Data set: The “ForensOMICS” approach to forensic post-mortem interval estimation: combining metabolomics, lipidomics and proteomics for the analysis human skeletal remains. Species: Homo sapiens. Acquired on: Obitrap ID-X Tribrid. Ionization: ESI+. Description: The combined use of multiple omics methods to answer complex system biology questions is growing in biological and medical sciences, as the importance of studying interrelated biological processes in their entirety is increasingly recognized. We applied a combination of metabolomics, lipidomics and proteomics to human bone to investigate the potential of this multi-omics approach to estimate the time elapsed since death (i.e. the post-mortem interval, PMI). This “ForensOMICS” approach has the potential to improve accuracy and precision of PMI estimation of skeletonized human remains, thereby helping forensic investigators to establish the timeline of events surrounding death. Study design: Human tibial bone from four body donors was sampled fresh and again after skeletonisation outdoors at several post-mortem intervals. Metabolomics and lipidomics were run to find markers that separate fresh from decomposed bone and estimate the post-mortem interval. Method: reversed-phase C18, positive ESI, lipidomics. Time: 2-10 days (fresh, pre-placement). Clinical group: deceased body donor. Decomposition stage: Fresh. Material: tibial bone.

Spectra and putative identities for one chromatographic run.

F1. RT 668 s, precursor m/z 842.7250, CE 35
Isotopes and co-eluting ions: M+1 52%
545.4573 100 C35H61O4+
571.4731 75 C37H63O4+
547.4730 61 C35H63O4+
599.5046 55 C39H67O4+
543.4416 20 C35H59O4+
95.0854 17 C7H11+
121.1010 13 C9H13+
109.1011 11 C8H13+
135.1168 11 C10H15+
93.0697 10 C7H9+
825.6981 9 C53H93O6+ loss of NH3
261.2216 8 C18H29O+
107.0854 7 C8H11+
149.1324 6 C11H17+
123.1167 5 C9H15+
263.2373 5 C18H31O+
97.1011 5 C7H13+
237.2214 5 C16H29O+
209.1901 4 C14H25O+
311.2584 4 C19H35O3+
133.1010 4
147.1167 4
573.4898 3
137.1324 3
119.0854 3
317.2480 3
163.1481 3
91.0541 3
Assignment: Lipid: TG 50:5 (C53H92O6, [M+NH4]+).

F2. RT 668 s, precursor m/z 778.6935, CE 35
89.0597 100
133.0860 77
177.1124 39
507.4426 38 C32H59O4+
535.4737 31 C34H63O4+
519.4406 25 C33H59O4+
481.4266 22 C30H57O4+
561.4897 19 C36H65O4+
87.0441 18 C4H7O2+
117.0911 14 C6H13O2+
491.4122 14
479.3748 13 C29H51O5+
221.1387 10
134.0895 10
479.4107 9 C30H55O4+
547.4700 9 C35H63O4+
131.0704 9 C6H11O3+
95.0856 8 C7H11+
468.2732 7
701.7412 7
121.1014 6 C9H13+
85.1012 6 C6H13+
163.1175 6
147.8434 5
97.1013 5 C7H13+
90.0630 4
92.0390 4
Assignment: Best ion formula, uncertain: C48H92NO6+.

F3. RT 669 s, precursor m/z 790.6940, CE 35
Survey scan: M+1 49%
517.4262 100 C33H57O4+
575.5045 94 C37H67O4+
493.4267 74 C31H57O4+
519.4421 52 C33H59O4+
491.4109 41 C31H55O4+
573.4891 27 C37H65O4+
495.4422 24 C31H59O4+
95.0854 22 C7H11+
545.4568 18 C35H61O4+
547.4734 17 C35H63O4+
121.1011 13 C9H13+
109.1010 12 C8H13+
521.4582 11 C33H61O4+
135.1167 10 C10H15+
107.0854 9 C8H11+
577.5201 9 C37H69O4+
603.5361 8 C39H71O4+ loss of C10H21NO2
93.0697 7 C7H9+
97.1010 7 C7H13+
163.1481 7 C12H19+
123.1166 6 C9H15+
133.0859 6
261.2213 5 C18H29O+
89.0596 4
149.1326 4
517.3806 3
245.2266 3
137.1322 3
Assignment: Lipid: TG 46:3 (C49H88O6, [M+NH4]+).

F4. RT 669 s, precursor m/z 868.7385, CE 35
571.4734 100 C37H63O4+
573.4889 82 C37H65O4+
597.4887 70 C39H65O4+
577.5197 56 C37H69O4+
551.5038 39 C35H67O4+
95.0855 21 C7H11+
851.7130 18 C55H95O6+ loss of NH3
121.1013 17 C9H13+
549.4863 17 C35H65O4+
135.1169 13 C10H15+
109.1013 13 C8H13+
93.0700 12 C7H9+
605.5533 10
261.2211 10 C18H29O+
467.3740 10 C28H51O5+
579.5316 9
493.3924 8
97.1013 7 C7H13+
149.1326 7 C11H17+
465.3597 7
123.1166 7 C9H15+
263.2380 6 C18H31O+
456.9503 6
337.2746 6 C21H37O3+
107.0856 6 C8H11+
127.0753 5 C7H11O2+
383.2850 5
339.3369 5
Assignment: Level 3: TG 52:6 | C55H94O6 | [M+NH4]+.

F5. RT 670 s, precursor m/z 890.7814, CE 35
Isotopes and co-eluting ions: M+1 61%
617.5149 100 C39H69O5+
577.5200 98
591.4992 60
575.5040 17 C37H67O4+
599.5038 12
279.2325 11
95.0854 11
573.4886 11
261.2214 9
109.1011 8
121.1010 7
603.5358 7 C39H71O4+
313.2740 6
339.2904 5
243.2109 5
135.1168 5
107.0854 5
589.4821 5
93.0699 5
493.3902 5 C30H53O5+
517.4274 5
277.2170 4
619.5305 4 C39H71O5+
855.7497 4
491.4103 4
601.5177 3 C39H69O4+
149.1323 3
467.3779 3
Assignment: Level 3: C55H100O7 | [M+NH4]+ | TG 52:3;O or isomer. (triacylglycerol)

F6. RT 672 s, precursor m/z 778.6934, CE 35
507.4424 100 C32H59O4+
561.4889 70 C36H65O4+
493.4268 60 C31H57O4+
519.4424 39 C33H59O4+
89.0597 38
133.0860 35
535.4737 35 C34H63O4+
479.4113 34 C30H55O4+
533.4575 21 C34H61O4+
95.0855 19 C7H11+
177.1124 18
563.5051 16 C36H67O4+
481.4269 16 C30H57O4+
521.4579 15 C33H61O4+
121.1012 13 C9H13+
109.1012 13 C8H13+
547.4736 12 C35H63O4+
491.4120 10 C31H55O4+
575.5056 10 C37H67O4+
97.1012 8 C7H13+
135.1169 8 C10H15+
87.0441 7 C4H7O2+
85.1012 7 C6H13+
589.5193 7 C38H69O4+ loss of C10H23NO2
221.1388 6
117.0910 6 C6H13O2+
123.1170 5 C9H15+
93.0699 5 C7H9+
Assignment: C48H92NO6+; most likely C48H88O6 as [M+NH4]+. No structure assigned. Likely class: Glycerolipids. (p = 0.97)

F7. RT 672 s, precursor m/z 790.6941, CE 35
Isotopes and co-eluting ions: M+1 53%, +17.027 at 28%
575.5048 100 C37H67O4+
517.4268 97 C33H57O4+
493.4270 69 C31H57O4+
519.4425 57 C33H59O4+
491.4115 50 C31H55O4+
495.4427 49 C31H59O4+
573.4894 36 C37H65O4+
95.0855 33 C7H11+
545.4579 24 C35H61O4+
133.0861 23
109.1012 23 C8H13+
547.4734 22 C35H63O4+
549.4892 20 C35H65O4+
89.0597 19
121.1012 19 C9H13+
521.4583 18 C33H61O4+
603.5356 16 C39H71O4+ loss of C10H21NO2
135.1169 15 C10H15+
577.5212 15 C37H69O4+
163.1484 13 C12H19+
93.0699 12 C7H9+
97.1012 11 C7H13+
123.1169 11 C9H15+
177.1123 10
773.5677 9
107.0857 8 C8H11+
313.2743 8 C19H37O3+
591.3599 7
Assignment: Lipid: TG 46:3 (C49H88O6, [M+NH4]+).

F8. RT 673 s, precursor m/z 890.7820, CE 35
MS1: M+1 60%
577.5203 100 C37H69O4+
617.5151 90 C39H69O5+
591.4996 63 C37H67O5+
95.0854 14 C7H11+
279.2321 11 C18H31O2+
261.2216 11 C18H29O+
573.4890 10 C37H65O4+
109.1010 8 C8H13+
603.5359 8 C39H71O4+
599.5047 7
277.2164 6 C18H29O2+
493.3901 6 C30H53O5+
93.0697 5 C7H9+
135.1168 5 C10H15+
339.2902 5 C21H39O3+
313.2743 5 C19H37O3+
589.4840 5 C37H65O5+
121.1011 5 C9H13+
169.1223 5 C10H17O2+
107.0854 4 C8H11+
467.3743 4 C28H51O5+
123.1166 4
747.6149 4
149.1324 3
265.2524 3
97.1011 3
243.2115 3
575.5036 3
Assignment: C55H104NO7+; most likely C55H100O7 as [M+NH4]+. No structure assigned. (p = 0.98)

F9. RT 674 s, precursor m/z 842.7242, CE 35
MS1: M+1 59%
547.4731 100 C35H63O4+
545.4576 61 C35H61O4+
571.4731 60 C37H63O4+
597.4889 38 C39H65O4+
599.5044 25 C39H67O4+
543.4418 24 C35H59O4+
95.0854 21 C7H11+
121.1011 16 C9H13+
261.2216 14 C18H29O+
135.1169 14 C10H15+
93.0698 13 C7H9+
573.4888 10 C37H65O4+
109.1011 10 C8H13+
825.6988 10 C53H93O6+ loss of NH3
519.4419 8 C33H59O4+
107.0854 8 C8H11+
123.1168 7 C9H15+
807.6873 6 C53H91O5+ loss of H2O + NH3
163.1482 6 C12H19+
149.1323 6 C11H17+
625.5203 5 C41H69O4+
311.2579 5 C19H35O3+
521.4573 5 C33H61O4+
243.2108 5 C18H27+
97.1012 5 C7H13+
133.1014 5
91.0542 4 C7H7+
161.1324 4 C12H17+
Assignment: Level 3: TG 50:5 | C53H92O6 | [M+NH4]+. Sum composition; the individual chains are not resolved.

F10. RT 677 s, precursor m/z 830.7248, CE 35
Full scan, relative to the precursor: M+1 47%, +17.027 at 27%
533.4578 100 C34H61O4+
559.4734 57 C36H63O4+
587.5049 54 C38H67O4+
545.4574 51 C35H61O4+
573.4887 34 C37H65O4+
531.4424 15 C34H59O4+
95.0855 15 C7H11+
109.1013 14 C8H13+
121.1012 13 C9H13+
263.2374 10 C18H31O+
135.1170 9 C10H15+
535.4730 9 C34H63O4+
123.1170 8 C9H15+
93.0700 7 C7H9+
599.5028 6 C39H67O4+
601.5192 6 C39H69O4+
547.4758 6
149.1330 5 C11H17+
259.2226 5
727.7002 5
263.7909 5
505.9501 5
442.0845 5
219.2116 5 C16H27+
741.5156 5
97.1013 4 C7H13+
661.8451 4
495.3300 4
Assignment: Lipid: TG 49:4 (C52H92O6, [M+NH4]+).

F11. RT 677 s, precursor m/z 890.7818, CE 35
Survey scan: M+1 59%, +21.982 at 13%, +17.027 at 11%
617.5151 100 C39H69O5+
577.5201 96 C37H69O4+
591.4996 67 C37H67O5+
95.0854 15 C7H11+
603.5360 13 C39H71O4+
109.1011 11 C8H13+
279.2324 10 C18H31O2+
135.1168 9 C10H15+
261.2216 9 C18H29O+
575.5032 8 C37H67O4+
339.2902 7 C21H39O3+
599.5045 7
107.0855 6 C8H11+
589.4835 6 C37H65O5+
121.1011 6 C9H13+
573.4890 6 C37H65O4+
97.1012 5 C7H13+
93.0698 5 C7H9+
149.1326 4 C11H17+
313.2739 4 C19H37O3+
493.3899 4 C30H53O5+
123.1169 4
277.2169 4
579.5385 4
233.2272 3
243.2110 3
467.3730 3
722.9209 3
Assignment: C55H104NO7+; most likely C55H100O7 as [M+NH4]+. No structure assigned. Likely class: Glycerolipids. (p = 0.98)

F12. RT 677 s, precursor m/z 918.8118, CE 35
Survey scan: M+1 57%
619.5289 100 C39H71O5+
603.5364 51 C39H71O4+
617.5140 40 C39H69O5+
605.5482 33 C39H73O4+
618.5186 29
601.5195 21 C39H69O4+
95.0855 21 C7H11+
577.5186 19 C37H69O4+
645.5468 19 C41H73O5+
604.5391 18
109.1013 17 C8H13+
616.4998 11
135.1170 10 C10H15+
591.5002 10 C37H67O5+
107.0855 9 C8H11+
121.1012 9 C9H13+
277.2161 9 C18H29O2+
339.2896 8 C21H39O3+
97.1013 7 C7H13+
278.2195 7
872.2759 6
606.5507 6
93.0700 6 C7H9+
694.7463 6 C46H96NO2+
575.3216 6
883.7687 6
285.3322 5
280.2363 5
Assignment: Composition C57H108NO7+; not identified further. Likely class: Glycerolipids. (p = 0.90)

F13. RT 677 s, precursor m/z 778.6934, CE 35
519.4423 100 C33H59O4+
479.4110 87 C30H55O4+
505.4270 77 C32H57O4+
507.4423 76 C32H59O4+
563.5050 62 C36H67O4+
561.4891 60 C36H65O4+
89.0597 54
481.4269 52 C30H57O4+
493.4276 52 C31H57O4+
535.4733 40 C34H63O4+
95.0856 39 C7H11+
133.0860 36
533.4591 31 C34H61O4+
177.1124 24
109.1012 22 C8H13+
121.1014 21 C9H13+
521.4580 20 C33H61O4+
577.5213 18 C37H69O4+
97.1012 18 C7H13+
549.4888 17 C35H65O4+
135.1172 16 C10H15+
87.0441 14 C4H7O2+
575.5035 12 C37H67O4+
221.1391 11
117.0911 11 C6H13O2+
85.1012 10 C6H13+
547.4736 10 C35H63O4+
491.4086 10 C31H55O4+
Assignment: C48H92NO6+; most likely C48H88O6 as [M+NH4]+. No structure assigned. (p = 0.97)

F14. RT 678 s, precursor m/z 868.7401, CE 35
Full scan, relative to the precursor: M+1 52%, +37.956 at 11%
573.4886 100 C37H65O4+
571.4732 56 C37H63O4+
597.4885 51 C39H65O4+
595.4727 22 C39H63O4+
95.0854 20 C7H11+
121.1011 16 C9H13+
261.2216 14 C18H29O+
569.4561 14 C37H61O4+
575.5029 12 C37H67O4+
135.1168 12 C10H15+
599.5059 10 C39H67O4+
107.0854 9 C8H11+
109.1010 8 C8H13+
851.7114 8 C55H95O6+ loss of NH3
93.0698 8 C7H9+
601.5198 8 C39H69O4+
547.4742 7 C35H63O4+
149.1325 6 C11H17+
537.5239 6 C35H69O3+
243.2109 6 C18H27+
623.5062 5 C41H67O4+
337.2742 5 C21H37O3+
119.0859 5 C9H11+
97.1011 5 C7H13+
577.5186 5 C37H69O4+
123.1167 5 C9H15+
161.1328 5 C12H17+
317.2487 5 C21H33O2+
Assignment: Lipid: TG 52:6 (C55H94O6, [M+NH4]+).

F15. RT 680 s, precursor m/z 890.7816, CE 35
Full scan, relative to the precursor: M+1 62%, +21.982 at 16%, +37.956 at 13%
617.5151 100 C39H69O5+
577.5202 79 C37H69O4+
591.4996 58 C37H67O5+
95.0855 16 C7H11+
121.1012 15 C9H13+
135.1169 11 C10H15+
109.1012 10 C8H13+
233.2267 9 C17H29+
93.0698 7 C7H9+
603.5372 7 C39H71O4+
575.5043 7 C37H67O4+
107.0856 6 C8H11+
167.1432 6 C11H19O+
265.2530 6 C18H33O+
279.2327 5 C18H31O2+
97.1012 5 C7H13+
261.2212 5 C18H29O+
149.1325 5 C11H17+
339.2904 5 C21H39O3+
589.4849 5 C37H65O5+
573.4899 4
599.5043 4
137.1326 4
313.2740 3
123.1169 3
855.7429 3
353.2684 3
239.2371 3
Assignment: C55H104NO7+; most likely C55H100O7 as [M+NH4]+. No structure assigned. (p = 0.98)

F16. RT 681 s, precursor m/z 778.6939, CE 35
89.0597 100
133.0860 78
479.4113 51 C30H55O4+
505.4268 48 C32H57O4+
521.4572 41 C33H61O4+
177.1122 39
519.4413 37 C33H59O4+
563.5032 37 C36H67O4+
507.4414 36 C32H59O4+
493.4257 30 C31H57O4+
95.0854 27 C7H11+
221.1390 23
87.0441 21 C4H7O2+
561.4908 19
577.5195 18 C37H69O4+
535.4722 16 C34H63O4+
134.0894 14
109.1012 12 C8H13+
481.4260 11 C30H57O4+
131.0701 11 C6H11O3+
222.1432 11
325.7839 10
218.9235 9
348.3727 9
97.1013 9 C7H13+
117.0912 9 C6H13O2+
121.1015 9 C9H13+
85.1012 8 C6H13+
Assignment: Best ion formula, uncertain: C48H92NO6+.

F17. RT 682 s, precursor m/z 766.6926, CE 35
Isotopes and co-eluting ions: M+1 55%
549.4886 100 C35H65O4+
521.4575 98 C33H61O4+
493.4270 70 C31H57O4+
495.4427 69 C31H59O4+
467.4110 55 C29H55O4+
493.3895 29
467.3741 26 C28H51O5+
95.0856 25 C7H11+
577.5207 22 C37H69O4+ loss of C10H23NO2
109.1011 21 C8H13+
523.4731 20 C33H63O4+
121.1011 11 C9H13+
123.1169 9 C9H15+
507.4434 9
85.1012 8 C6H13+
97.1013 7 C7H13+
292.7855 7
277.2153 6 C18H29O2+
306.7661 6
135.1168 6 C10H15+
205.7563 6
258.7784 6
161.1800 5
248.8206 5
125.9082 4
110.0107 4
89.8694 3
Assignment: Level 3: TG 44:1 | C47H88O6 | [M+NH4]+.

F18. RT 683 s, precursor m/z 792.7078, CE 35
89.0597 100
133.0860 88
521.4578 58 C33H61O4+
177.1124 40
493.4272 38 C31H57O4+
547.4734 28 C35H63O4+
575.5048 28 C37H67O4+
87.0441 27 C4H7O2+
549.4875 24 C35H65O4+
221.1389 18
493.3898 16 C30H53O5+
519.4425 16 C33H59O4+
117.0910 14 C6H13O2+
95.0855 12 C7H11+
97.1012 11 C7H13+
134.0894 10
178.1155 9
283.1750 8
199.1257 8
175.0969 7 C8H15O4+
90.0632 7
109.1012 7 C8H13+
121.1014 6 C9H13+
353.2167 5
111.1170 5 C8H15+
341.3429 5 C22H45O2+
577.5175 4 C37H69O4+
102.0676 4
Assignment: Best ion formula, uncertain: C49H94NO6+.

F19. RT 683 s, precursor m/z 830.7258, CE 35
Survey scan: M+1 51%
535.4736 100 C34H63O4+
533.4579 83 C34H61O4+
559.4739 75 C36H63O4+
571.4726 48 C37H63O4+
545.4570 42 C35H61O4+
573.4886 40 C37H65O4+
95.0856 34 C7H11+
299.1283 32 C18H19O4+
531.4416 28 C34H59O4+
587.5027 28 C38H67O4+
121.1012 27 C9H13+
300.1309 18
585.4882 17 C38H65O4+
547.4730 17 C35H63O4+
93.0699 15 C7H9+
107.0856 15 C8H11+
135.1171 15 C10H15+
109.1013 15 C8H13+
557.4576 12 C36H61O4+
263.2376 10 C18H31O+
551.4105 10
610.5291 10
97.1012 10 C7H13+
599.5044 9 C39H67O4+
89.0597 9
521.4585 9 C33H61O4+
268.0801 8
149.1326 8 C11H17+
Assignment: Lipid: TG 49:4 (C52H92O6, [M+NH4]+).

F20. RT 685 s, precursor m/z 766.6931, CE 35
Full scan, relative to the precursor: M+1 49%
549.4891 100 C35H65O4+
521.4578 86 C33H61O4+
495.4425 54 C31H59O4+
493.4268 53 C31H57O4+
467.4109 52 C29H55O4+
95.0855 18 C7H11+
109.1012 10 C8H13+
121.1013 5 C9H13+
97.1012 5 C7H13+
123.1169 5 C9H15+
135.1169 5 C10H15+
183.1747 4 C12H23O+
523.4733 4
237.2217 4
85.1012 4
211.2061 3
265.2531 3
137.1326 2
111.1169 2
93.0699 2
577.5203 2
149.1326 2
107.0855 2
285.2428 1
257.2116 1
219.2108 1
467.3795 1
493.4685 1
Assignment: Level 3: TG 44:1 | C47H88O6 | [M+NH4]+.

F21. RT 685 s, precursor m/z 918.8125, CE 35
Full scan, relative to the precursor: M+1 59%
619.5308 100 C39H71O5+
603.5363 70 C39H71O4+
617.5153 56 C39H69O5+
601.5203 51 C39H69O4+
605.5514 30 C39H73O4+
95.0855 18 C7H11+
339.2905 14 C21H39O3+
183.1381 12 C11H19O2+
135.1169 11 C10H15+
109.1012 10 C8H13+
279.2324 9 C18H31O2+
121.1012 8 C9H13+
265.2533 7 C18H33O+
93.0698 7 C7H9+
505.4276 6 C32H57O4+
645.5469 6 C41H73O5+
251.2375 6 C17H31O+
883.7753 6 C57H103O6+ loss of H2O + NH3
521.4216 5 C32H57O5+
97.1011 5 C7H13+
107.0854 5 C8H11+
591.5005 5 C37H67O5+
149.1326 5 C11H17+
123.1168 4 C9H15+
263.2374 4 C18H31O+
153.1272 4
477.3959 3
493.3882 3
Assignment: C57H108NO7+; most likely C57H104O7 as [M+NH4]+. No structure assigned. Likely class: Glycerolipids. (p = 0.98)

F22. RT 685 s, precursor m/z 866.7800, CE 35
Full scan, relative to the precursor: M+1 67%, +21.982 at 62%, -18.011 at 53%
551.5043 100 C35H67O4+
593.5148 91 C37H69O5+
575.5048 81
798.6686 24
95.0855 20 C7H11+
313.2740 18 C19H37O3+
109.1012 17 C8H13+
133.0861 16
451.3794 14 C28H51O4+
467.3738 14 C28H51O5+
97.1013 11 C7H13+
263.2375 11 C18H31O+
123.1170 10 C9H15+
245.2266 10 C18H29+
579.5298 7
577.5209 7 C37H69O4+
339.2906 6 C21H39O3+
662.4912 6
177.1120 5
651.4373 5
690.7223 5
147.1172 5 C11H15+
334.9030 5
324.7667 5
504.7405 5
163.1480 4 C12H19+
150.9380 4
183.8580 4
Assignment: Best ion formula, uncertain: C53H104NO7+.
